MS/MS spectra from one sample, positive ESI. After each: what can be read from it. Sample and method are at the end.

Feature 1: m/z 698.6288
537.487 ... 75 C34H65O4+
509.456 ... 100 C32H61O4+
453.395 ... 35 C28H53O4+
425.363 ... 27 C26H49O4+
397.331 ... 45 C24H45O4+
373.834 ... 31
295.103 ... 27
228.967 ... 52
221.085 ... 28
102.128 ... 79
Assignment: Ion formula C42H84NO6+; adduct and structure open. Likely class: Glycerolipids. Retention time: 659 s. Collision energy 23.

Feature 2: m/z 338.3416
338.342 ... 100 C22H44NO+ precursor
321.315 ... 10 C22H41O+ (NH3 lost)
303.304 ... 6 C22H39+ (H2O + NH3 lost)
125.132 ... 1 C9H17+
123.117 ... 1 C9H15+
114.129 ... 1
97.101 ... 2 C7H13+
95.085 ... 1 C7H11+
83.086 ... 2 C6H11+
69.070 ... 1 C5H9+
Assignment: Ion formula C22H44NO+; adduct and structure open. Retention time: 661 s. Collision energy 23.

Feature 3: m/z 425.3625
425.362 ... 100 C26H49O4+ precursor
183.174 ... 3 C12H23O+
155.143 ... 9 C10H19O+
127.112 ... 5 C8H15O+
99.080 ... 2 C6H11O+
95.086 ... 5 C7H11+
85.101 ... 2 C6H13+
81.070 ... 8 C6H9+
71.086 ... 3 C5H11+
57.070 ... 5 C4H9+
Assignment: Ion formula C26H49O4+; adduct and structure open. Possibly formed in the source. Retention time: 661 s. Collision energy 23.

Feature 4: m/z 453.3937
453.394 ... 100 C28H53O4+ precursor
211.205 ... 3 C14H27O+
183.174 ... 5 C12H23O+
155.143 ... 3 C10H19O+
127.112 ... 3 C8H15O+
109.101 ... 4 C8H13+
95.086 ... 4 C7H11+
81.070 ... 7 C6H9+
71.086 ... 3 C5H11+
57.070 ... 2 C4H9+
Assignment: Ion formula C28H53O4+; adduct and structure open. Possibly formed in the source. Retention time: 661 s. Collision energy 23.

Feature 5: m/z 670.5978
509.456 ... 71 C32H61O4+
481.426 ... 100 C30H57O4+
453.395 ... 37 C28H53O4+
397.334 ... 27
389.329 ... 25
228.961 ... 42
171.049 ... 21
165.856 ... 22
144.911 ... 25
102.128 ... 46
Assignment: Ion formula C40H80NO6+; adduct and structure open. Likely class: Glycerolipids. Retention time: 663 s. Collision energy 23.

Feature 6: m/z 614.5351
453.393 ... 90 C28H53O4+
425.362 ... 100 C26H49O4+
397.331 ... 60 C24H45O4+
378.869 ... 33
369.303 ... 30
228.975 ... 55
228.961 ... 71
222.979 ... 31
113.850 ... 33
89.060 ... 38
Assignment: C36H72NO6+; most likely C36H68O6 as [M+NH4]+. No structure assigned. Likely class: Glycerolipids. Retention time: 663 s. Collision energy 23.

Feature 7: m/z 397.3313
397.331 ... 100 C24H45O4+ precursor
155.143 ... 11 C10H19O+
127.112 ... 12 C8H15O+
109.101 ... 2 C8H13+
99.080 ... 2 C6H11O+
95.085 ... 3 C7H11+
85.101 ... 2 C6H13+
81.070 ... 9 C6H9+
71.086 ... 3 C5H11+
57.070 ... 8 C4H9+
Assignment: Ion formula C24H45O4+; adduct and structure open. Likely class: Fatty Acyls. Possibly formed in the source. Retention time: 665 s. Collision energy 23.

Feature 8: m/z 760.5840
760.584 ... 21 C42H83NO8P+ precursor
505.106 ... 7
431.086 ... 6
357.068 ... 6
301.060 ... 6
300.062 ... 6
299.062 ... 11
228.969 ... 5
202.078 ... 7
184.073 ... 100 C5H15NO4P+
Assignment: C42H83NO8P+; most likely C42H82NO8P as [M+H]+. No structure assigned. Likely class: Glycerophospholipids. Retention time: 668 s. Collision energy 23.

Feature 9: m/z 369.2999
369.300 ... 100 C22H41O4+ precursor
225.185 ... 1 C14H25O2+
202.078 ... 3
155.143 ... 1 C10H19O+
127.112 ... 25 C8H15O+
109.101 ... 3 C8H13+
99.080 ... 4 C6H11O+
81.070 ... 7 C6H9+
67.054 ... 1 C5H7+
57.070 ... 11 C4H9+
Assignment: Ion formula C22H41O4+; adduct and structure open. Likely class: Fatty Acyls. Possibly formed in the source. Retention time: 669 s. Collision energy 23.

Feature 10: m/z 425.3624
425.362 ... 100 C26H49O4+ precursor
228.969 ... 2
183.174 ... 3 C12H23O+
155.143 ... 10 C10H19O+
127.112 ... 4 C8H15O+
95.086 ... 4 C7H11+
85.101 ... 2 C6H13+
81.070 ... 8 C6H9+
71.086 ... 4 C5H11+
57.070 ... 4 C4H9+
Assignment: Ion formula C26H49O4+; adduct and structure open. Possibly formed in the source. Retention time: 672 s. Collision energy 23.

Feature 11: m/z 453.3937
453.393 ... 100 C28H53O4+ precursor
183.174 ... 3 C12H23O+
155.143 ... 5 C10H19O+
127.112 ... 4 C8H15O+
109.101 ... 4 C8H13+
95.086 ... 4 C7H11+
85.101 ... 3 C6H13+
81.070 ... 6 C6H9+
71.085 ... 3 C5H11+
57.070 ... 4 C4H9+
Assignment: Ion formula C28H53O4+; adduct and structure open. Possibly formed in the source. Retention time: 673 s. Collision energy 23.

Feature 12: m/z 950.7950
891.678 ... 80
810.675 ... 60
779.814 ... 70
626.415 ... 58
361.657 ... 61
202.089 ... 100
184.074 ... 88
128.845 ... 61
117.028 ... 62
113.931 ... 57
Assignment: No confident match or formula. Retention time: 675 s. Collision energy 23.

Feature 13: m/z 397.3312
397.331 ... 100 C24H45O4+ precursor
228.961 ... 2
155.143 ... 10 C10H19O+
127.112 ... 13 C8H15O+
99.080 ... 2 C6H11O+
95.086 ... 2 C7H11+
85.101 ... 2 C6H13+
81.070 ... 8 C6H9+
71.085 ... 2 C5H11+
57.070 ... 8 C4H9+
Assignment: Ion formula C24H45O4+; adduct and structure open. Likely class: Fatty Acyls. Possibly formed in the source. Retention time: 676 s. Collision energy 23.

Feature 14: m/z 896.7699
879.741 ... 5 C57H99O6+ (NH3 lost)
601.517 ... 5 C39H69O4+
600.506 ... 3
599.502 ... 100 C39H67O4+
597.486 ... 5 C39H65O4+
263.237 ... 4 C18H31O+
Assignment: [M+NH4]+ of TG 54:6, C57H98O6 (rule-based lipid annotation). Retention time: 681 s. Collision energy 23.

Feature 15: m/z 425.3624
425.362 ... 100 C26H49O4+ precursor
183.174 ... 3 C12H23O+
155.143 ... 9 C10H19O+
127.112 ... 5 C8H15O+
109.101 ... 2 C8H13+
99.080 ... 2 C6H11O+
95.086 ... 3 C7H11+
81.070 ... 7 C6H9+
71.085 ... 3 C5H11+
57.070 ... 4 C4H9+
Assignment: Ion formula C26H49O4+; adduct and structure open. Possibly formed in the source. Retention time: 683 s. Collision energy 23.

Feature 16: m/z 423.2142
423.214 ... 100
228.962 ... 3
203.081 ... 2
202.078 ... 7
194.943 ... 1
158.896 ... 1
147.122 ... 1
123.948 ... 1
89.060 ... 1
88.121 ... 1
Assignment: Unknown. Retention time: 683 s. Collision energy 23.

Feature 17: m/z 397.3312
397.331 ... 100 C24H45O4+ precursor
155.143 ... 10 C10H19O+
127.112 ... 11 C8H15O+
109.101 ... 2 C8H13+
99.080 ... 2 C6H11O+
95.086 ... 3 C7H11+
85.101 ... 1 C6H13+
81.070 ... 8 C6H9+
71.086 ... 3 C5H11+
57.070 ... 7 C4H9+
Assignment: Ion formula C24H45O4+; adduct and structure open. Likely class: Fatty Acyls. Possibly formed in the source. Retention time: 687 s. Collision energy 23.

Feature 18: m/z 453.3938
453.393 ... 100 C28H53O4+ precursor
183.174 ... 4 C12H23O+
155.143 ... 5 C10H19O+
127.112 ... 4 C8H15O+
109.101 ... 2 C8H13+
99.080 ... 2 C6H11O+
95.086 ... 4 C7H11+
81.070 ... 7 C6H9+
71.085 ... 3 C5H11+
57.070 ... 4 C4H9+
Assignment: Ion formula C28H53O4+; adduct and structure open. Possibly formed in the source. Retention time: 687 s. Collision energy 23.

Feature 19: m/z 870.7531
625.519 ... 13 C41H69O4+
597.487 ... 100 C39H65O4+
575.503 ... 86 C37H67O4+
573.487 ... 69 C37H65O4+
571.471 ... 7 C37H63O4+
549.486 ... 10 C35H65O4+
523.471 ... 12 C33H63O4+
261.221 ... 7 C18H29O+
228.958 ... 8
184.074 ... 11
Assignment: Level 3: TG 52:5 | C55H96O6 | [M+NH4]+. Sum composition; the individual chains are not resolved. Retention time: 689 s. Collision energy 23.

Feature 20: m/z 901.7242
901.723 ... 100 C57H98NaO6+ precursor
621.484 ... 6 C39H66NaO4+
619.468 ... 1 C39H64NaO4+
604.535 ... 1
603.533 ... 1
602.519 ... 1
601.518 ... 1
599.505 ... 1 C39H67O4+
228.966 ... 1
184.073 ... 2 C9H12O4+•
Assignment: C57H98NaO6+; most likely C57H98O6 as [M+Na]+. No structure assigned. Likely class: Glycerolipids. Retention time: 693 s. Collision energy 23.

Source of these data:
Source: Homo sapiens
Instrument: Thermo Orbitrap Exploris 240
Time: 72 hours post infection
Strain: HFF-hTERT fibroblasts
Treatment: HCMV infection (TB40/E-GFP)
Material: cultured fibroblast cells
This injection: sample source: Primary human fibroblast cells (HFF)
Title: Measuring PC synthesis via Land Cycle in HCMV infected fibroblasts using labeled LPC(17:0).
